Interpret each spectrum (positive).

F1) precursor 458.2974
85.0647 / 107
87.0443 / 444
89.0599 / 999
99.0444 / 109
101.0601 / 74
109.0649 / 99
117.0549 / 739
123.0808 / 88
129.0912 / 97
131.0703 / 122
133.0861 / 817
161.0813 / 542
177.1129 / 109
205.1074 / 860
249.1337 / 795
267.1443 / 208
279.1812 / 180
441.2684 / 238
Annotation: C20H44NO10+; most likely C20H40O10 as [M+NH4]+. No structure assigned. (p = 0.99). Observed at 208 s.
Annotated peaks: 85.0647 C5H9O+ | 87.0443 C4H7O2+ | 89.0599 C4H9O2+ | 99.0444 C5H7O2+ | 101.0601 C5H9O2+ | 109.0649 C7H9O+ | 117.0549 C5H9O3+ | 123.0808 C8H11O+ | 129.0912 C7H13O2+ | 131.0703 C6H11O3+ | 133.0861 C6H13O3+ | 161.0813 C7H13O4+ | 177.1129 C8H17O4+ | 205.1074 C9H17O5+ | 249.1337 C11H21O6+ | 267.1443 C11H23O7+ | 279.1812 C13H27O6+ | 441.2684 C20H41O10+

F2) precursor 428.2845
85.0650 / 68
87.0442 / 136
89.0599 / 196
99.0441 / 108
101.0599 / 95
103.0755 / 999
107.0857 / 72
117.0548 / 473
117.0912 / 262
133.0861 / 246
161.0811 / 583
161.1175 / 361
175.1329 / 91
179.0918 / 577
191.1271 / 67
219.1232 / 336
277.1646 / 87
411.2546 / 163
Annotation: C19H42NO9+; most likely C19H38O9 as [M+NH4]+. No structure assigned. (p = 0.92). Observed at 222 s.
Annotated peaks: 85.0650 C5H9O+ | 87.0442 C4H7O2+ | 89.0599 C4H9O2+ | 99.0441 C5H7O2+ | 101.0599 C5H9O2+ | 103.0755 C5H11O2+ | 107.0857 C8H11+ | 117.0548 C5H9O3+ | 117.0912 C6H13O2+ | 133.0861 C6H13O3+ | 161.0811 C7H13O4+ | 161.1175 C8H17O3+ | 175.1329 C9H19O3+ | 179.0918 C7H15O5+ | 219.1232 C10H19O5+

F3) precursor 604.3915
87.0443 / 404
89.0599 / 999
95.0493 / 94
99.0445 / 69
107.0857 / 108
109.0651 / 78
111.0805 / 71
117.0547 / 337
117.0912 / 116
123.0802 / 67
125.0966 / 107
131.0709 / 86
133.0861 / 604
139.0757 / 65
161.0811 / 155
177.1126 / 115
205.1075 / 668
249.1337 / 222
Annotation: C27H58NO13+; most likely C27H54O13 as [M+NH4]+. No structure assigned. (p = 0.97). Observed at 234 s.
Annotated peaks: 87.0443 C4H7O2+ | 89.0599 C4H9O2+ | 95.0493 C6H7O+ | 99.0445 C5H7O2+ | 107.0857 C8H11+ | 109.0651 C7H9O+ | 111.0805 C7H11O+ | 117.0547 C5H9O3+ | 117.0912 C6H13O2+ | 123.0802 C8H11O+ | 125.0966 C8H13O+ | 131.0709 C6H11O3+ | 133.0861 C6H13O3+ | 139.0757 C8H11O2+ | 161.0811 C7H13O4+ | 177.1126 C8H17O4+ | 205.1075 C9H17O5+ | 249.1337 C11H21O6+
Chance of each structure for C27H54O13 [M+NH4]+: CC(C)(C)OC(=O)CCOCCOCCOCCOCCOCCOCCOCCOCCOCCOCCO: 13% | COC(=O)CCOCCOCCOCCOCCOCCOCCOCCOCCOCCOCCOC(C)C: 6% | none of these: 81%

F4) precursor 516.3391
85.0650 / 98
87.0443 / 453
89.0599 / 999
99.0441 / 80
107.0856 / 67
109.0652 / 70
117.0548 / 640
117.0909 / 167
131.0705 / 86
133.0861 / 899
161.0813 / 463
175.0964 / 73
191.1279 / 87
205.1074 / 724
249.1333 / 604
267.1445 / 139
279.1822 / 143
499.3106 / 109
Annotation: C23H50NO11+; most likely C23H46O11 as [M+NH4]+. No structure assigned. (p = 0.98). Observed at 229 s.
Annotated peaks: 85.0650 C5H9O+ | 87.0443 C4H7O2+ | 89.0599 C4H9O2+ | 99.0441 C5H7O2+ | 107.0856 C8H11+ | 109.0652 C7H9O+ | 117.0548 C5H9O3+ | 117.0909 C6H13O2+ | 131.0705 C6H11O3+ | 133.0861 C6H13O3+ | 161.0813 C7H13O4+ | 175.0964 C8H15O4+ | 191.1279 C9H19O4+ | 205.1074 C9H17O5+ | 249.1333 C11H21O6+ | 267.1445 C11H23O7+ | 279.1822 C16H25NO3+• | 499.3106 C23H47O11+
Chance of each structure for C23H46O11 [M+NH4]+: CC(C)(C)OC(=O)CCOCCOCCOCCOCCOCCOCCOCCOCCO: 24% | C=CCOCCOCCOCCOCCOCCOCCOCCOCCOCCOCCO: 4% | none of these: 72%

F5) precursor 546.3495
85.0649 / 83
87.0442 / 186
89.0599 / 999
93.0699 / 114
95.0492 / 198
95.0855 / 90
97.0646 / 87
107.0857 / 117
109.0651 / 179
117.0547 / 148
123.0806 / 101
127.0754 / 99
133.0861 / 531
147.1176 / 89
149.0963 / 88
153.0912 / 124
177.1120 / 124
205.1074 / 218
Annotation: C24H52NO12+; most likely C24H48O12 as [M+NH4]+. No structure assigned. (p = 0.91). Observed at 218 s.
Annotated peaks: 85.0649 C5H9O+ | 87.0442 C4H7O2+ | 89.0599 C4H9O2+ | 93.0699 C7H9+ | 95.0492 C6H7O+ | 95.0855 C7H11+ | 97.0646 C6H9O+ | 107.0857 C8H11+ | 109.0651 C7H9O+ | 117.0547 C5H9O3+ | 123.0806 C8H11O+ | 127.0754 C7H11O2+ | 133.0861 C6H13O3+ | 147.1176 C11H15+ | 149.0963 C10H13O+ | 153.0912 C9H13O2+ | 177.1120 C8H17O4+ | 205.1074 C9H17O5+

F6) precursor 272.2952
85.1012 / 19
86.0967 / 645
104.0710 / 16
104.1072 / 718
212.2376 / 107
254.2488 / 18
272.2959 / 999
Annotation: Ion formula C17H38NO+; adduct and structure open. (p = 1.00). Observed at 293 s.
Annotated peaks: 86.0967 C5H12N+ | 104.1072 C5H14NO+ | 212.2376 C14H30N+ | 272.2959 C17H38NO+ precursor

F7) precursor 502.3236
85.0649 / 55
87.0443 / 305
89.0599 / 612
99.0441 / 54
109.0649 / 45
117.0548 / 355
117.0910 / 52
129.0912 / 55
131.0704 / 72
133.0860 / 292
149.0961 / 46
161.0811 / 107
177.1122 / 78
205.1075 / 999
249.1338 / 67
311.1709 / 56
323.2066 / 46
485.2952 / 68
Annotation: C22H48NO11+; most likely C22H44O11 as [M+NH4]+. No structure assigned. (p = 0.99). Observed at 212 s.
Annotated peaks: 85.0649 C5H9O+ | 87.0443 C4H7O2+ | 89.0599 C4H9O2+ | 99.0441 C5H7O2+ | 109.0649 C7H9O+ | 117.0548 C5H9O3+ | 117.0910 C6H13O2+ | 129.0912 C7H13O2+ | 131.0704 C6H11O3+ | 133.0860 C6H13O3+ | 149.0961 C10H13O+ | 161.0811 C7H13O4+ | 177.1122 C8H17O4+ | 205.1075 C9H17O5+ | 249.1338 C11H21O6+ | 311.1709 C13H27O8+ | 323.2066 C15H31O7+ | 485.2952 C22H45O11+
Chance of each structure for C22H44O11 [M+NH4]+: CC(C)OCCOCCOCCOCCOCCOCCOCCOCCOCCC(=O)O: 7% | COC(=O)COCCOCCOCCOCCOCCOCCOCCOCCOC(C)C: 5% | CCCOCCOCCOCCOCCOCCOCCOCCOCCOCCC(=O)O: 4% | none of these: 84%

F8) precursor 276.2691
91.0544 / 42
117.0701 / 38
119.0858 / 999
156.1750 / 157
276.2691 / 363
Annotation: Ion formula C19H34N+; adduct and structure open. Likely class: Benzene and substituted derivatives. (p = 1.00). Observed at 294 s.
Annotated peaks: 91.0544 C7H7+ | 119.0858 C9H11+ | 156.1750 C10H22N+ | 276.2691 C19H34N+ precursor

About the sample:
Study organism: Homo sapiens
Instrument: Q Exactive
Sample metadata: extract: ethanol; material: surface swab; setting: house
Dataset: Homechem LCMS data
